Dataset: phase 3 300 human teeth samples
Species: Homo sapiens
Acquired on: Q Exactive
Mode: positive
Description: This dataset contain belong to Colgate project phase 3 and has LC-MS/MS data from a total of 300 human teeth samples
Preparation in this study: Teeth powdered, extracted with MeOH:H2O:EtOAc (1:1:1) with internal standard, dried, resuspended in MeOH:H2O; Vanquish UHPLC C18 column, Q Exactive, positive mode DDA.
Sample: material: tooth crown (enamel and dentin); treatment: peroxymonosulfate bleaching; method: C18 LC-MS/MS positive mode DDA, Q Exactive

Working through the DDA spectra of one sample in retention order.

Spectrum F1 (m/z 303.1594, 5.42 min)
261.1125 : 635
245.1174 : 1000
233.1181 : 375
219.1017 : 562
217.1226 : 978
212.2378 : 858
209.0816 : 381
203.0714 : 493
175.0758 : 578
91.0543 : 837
Ion formula C18H23O4+; adduct and structure open.

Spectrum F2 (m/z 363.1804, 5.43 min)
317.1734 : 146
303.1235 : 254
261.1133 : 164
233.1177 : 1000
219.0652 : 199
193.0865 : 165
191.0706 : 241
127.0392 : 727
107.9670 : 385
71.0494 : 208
Ion C20H27O6+, likely [M+H]+ of C20H26O6; structure open.

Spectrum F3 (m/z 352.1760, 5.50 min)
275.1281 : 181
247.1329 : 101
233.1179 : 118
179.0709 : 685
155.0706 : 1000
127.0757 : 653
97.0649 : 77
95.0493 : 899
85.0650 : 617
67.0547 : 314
Ion C18H26NO6+, likely [M+NH4]+ of C18H22O6; structure open.

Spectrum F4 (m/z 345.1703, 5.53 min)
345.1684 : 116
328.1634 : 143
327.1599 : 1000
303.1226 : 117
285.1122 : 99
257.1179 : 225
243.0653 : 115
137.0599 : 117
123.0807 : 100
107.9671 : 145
Ion formula C20H25O5+; adduct and structure open.

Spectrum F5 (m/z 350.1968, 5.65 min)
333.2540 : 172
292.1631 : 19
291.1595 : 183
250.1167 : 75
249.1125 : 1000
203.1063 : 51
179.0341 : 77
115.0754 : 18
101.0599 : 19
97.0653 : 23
Ion C19H28NO5+, likely [M+NH4]+ of C19H24O5; structure open. Class: Coumarins and derivatives.

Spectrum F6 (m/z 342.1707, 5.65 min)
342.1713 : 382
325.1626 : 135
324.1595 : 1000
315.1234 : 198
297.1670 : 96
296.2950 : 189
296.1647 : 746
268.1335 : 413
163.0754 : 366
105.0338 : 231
Ion formula C20H24NO4+; adduct and structure open.

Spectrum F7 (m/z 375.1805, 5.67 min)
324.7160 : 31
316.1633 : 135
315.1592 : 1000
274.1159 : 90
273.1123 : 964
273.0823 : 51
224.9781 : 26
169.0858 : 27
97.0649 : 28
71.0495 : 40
Ion C21H27O6+, likely [M+H]+ of C21H26O6; structure open.

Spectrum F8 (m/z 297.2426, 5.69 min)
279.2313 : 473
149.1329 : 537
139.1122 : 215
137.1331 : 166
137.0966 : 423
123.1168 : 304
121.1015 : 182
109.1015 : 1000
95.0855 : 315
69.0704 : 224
Ion formula C18H33O3+; adduct and structure open.

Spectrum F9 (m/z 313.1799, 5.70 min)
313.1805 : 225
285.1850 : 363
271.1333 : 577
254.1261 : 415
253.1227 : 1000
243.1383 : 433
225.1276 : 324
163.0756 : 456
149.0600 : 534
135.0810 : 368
Ion C20H25O3+, likely [M+H]+ of C20H24O3; structure open.

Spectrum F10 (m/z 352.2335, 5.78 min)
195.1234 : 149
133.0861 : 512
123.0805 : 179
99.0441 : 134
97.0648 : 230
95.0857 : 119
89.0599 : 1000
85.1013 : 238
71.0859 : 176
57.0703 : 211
Ion C16H34NO7+, likely [M+NH4]+ of C16H30O7; structure open. Class: Organooxygen compounds.

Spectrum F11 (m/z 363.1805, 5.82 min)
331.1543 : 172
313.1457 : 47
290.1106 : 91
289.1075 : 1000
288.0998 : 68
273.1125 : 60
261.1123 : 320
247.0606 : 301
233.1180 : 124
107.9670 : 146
Ion C20H27O6+, likely [M+H]+ of C20H26O6; structure open.

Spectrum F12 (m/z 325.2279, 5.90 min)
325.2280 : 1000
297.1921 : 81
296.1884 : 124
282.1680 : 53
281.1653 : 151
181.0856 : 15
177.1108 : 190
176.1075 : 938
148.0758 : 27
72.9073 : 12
Ion formula C21H29N2O+; adduct and structure open. Class: Benzene and substituted derivatives.

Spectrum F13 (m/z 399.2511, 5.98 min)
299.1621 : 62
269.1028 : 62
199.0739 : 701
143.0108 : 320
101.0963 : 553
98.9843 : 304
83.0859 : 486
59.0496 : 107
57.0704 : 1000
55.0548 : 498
C18H39O7P, seen as [M+H]+. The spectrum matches Tri(butoxyethyl)phosphate, CCCCOCCOP(=O)(OCCOCCCC)OCCOCCCC (MSI level 2). Class: Organic acids and derivatives > Organic phosphoric acids and derivatives.

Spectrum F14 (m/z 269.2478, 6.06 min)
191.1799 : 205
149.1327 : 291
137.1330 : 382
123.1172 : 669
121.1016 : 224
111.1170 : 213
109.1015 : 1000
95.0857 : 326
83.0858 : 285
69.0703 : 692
Ion C17H33O2+, likely [M+H]+ of C17H32O2; structure open.
Chance of each structure for C17H32O2 [M+H]+: CC(O)CC1C(C)(O)CCC2C(C)(C)CCCC21C 16%; not listed 84%

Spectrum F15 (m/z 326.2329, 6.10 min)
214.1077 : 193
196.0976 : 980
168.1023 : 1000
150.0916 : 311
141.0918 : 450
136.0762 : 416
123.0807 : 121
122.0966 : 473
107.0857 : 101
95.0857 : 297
Ion C18H32NO4+, likely [M+H]+ of C18H31NO4; structure open.

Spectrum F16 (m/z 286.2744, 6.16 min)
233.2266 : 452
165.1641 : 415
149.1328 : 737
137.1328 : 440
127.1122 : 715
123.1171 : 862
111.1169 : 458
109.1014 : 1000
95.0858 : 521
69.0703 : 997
Ion C17H36NO2+, likely [M+NH4]+ of C17H32O2; structure open.

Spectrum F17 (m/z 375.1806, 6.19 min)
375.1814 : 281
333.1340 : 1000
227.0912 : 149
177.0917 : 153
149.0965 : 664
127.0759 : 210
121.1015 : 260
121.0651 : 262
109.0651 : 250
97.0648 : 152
Ion formula C21H27O6+; adduct and structure open.

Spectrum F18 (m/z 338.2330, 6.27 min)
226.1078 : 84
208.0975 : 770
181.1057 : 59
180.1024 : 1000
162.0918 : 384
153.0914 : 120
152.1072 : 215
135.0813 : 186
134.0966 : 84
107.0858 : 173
Ion formula C19H32NO4+; adduct and structure open.

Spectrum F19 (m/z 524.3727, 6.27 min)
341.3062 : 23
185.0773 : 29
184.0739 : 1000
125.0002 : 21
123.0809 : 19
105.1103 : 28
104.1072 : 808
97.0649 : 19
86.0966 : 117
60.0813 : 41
Fragments are those of a lysophosphatidylcholine. Mass fits LPC 18:0, C26H54NO7P, as [M+H]+.

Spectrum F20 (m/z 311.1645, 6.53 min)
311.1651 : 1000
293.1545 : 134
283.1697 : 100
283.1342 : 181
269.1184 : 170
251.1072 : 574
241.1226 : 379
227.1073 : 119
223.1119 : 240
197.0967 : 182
Ion formula C20H23O3+; adduct and structure open.
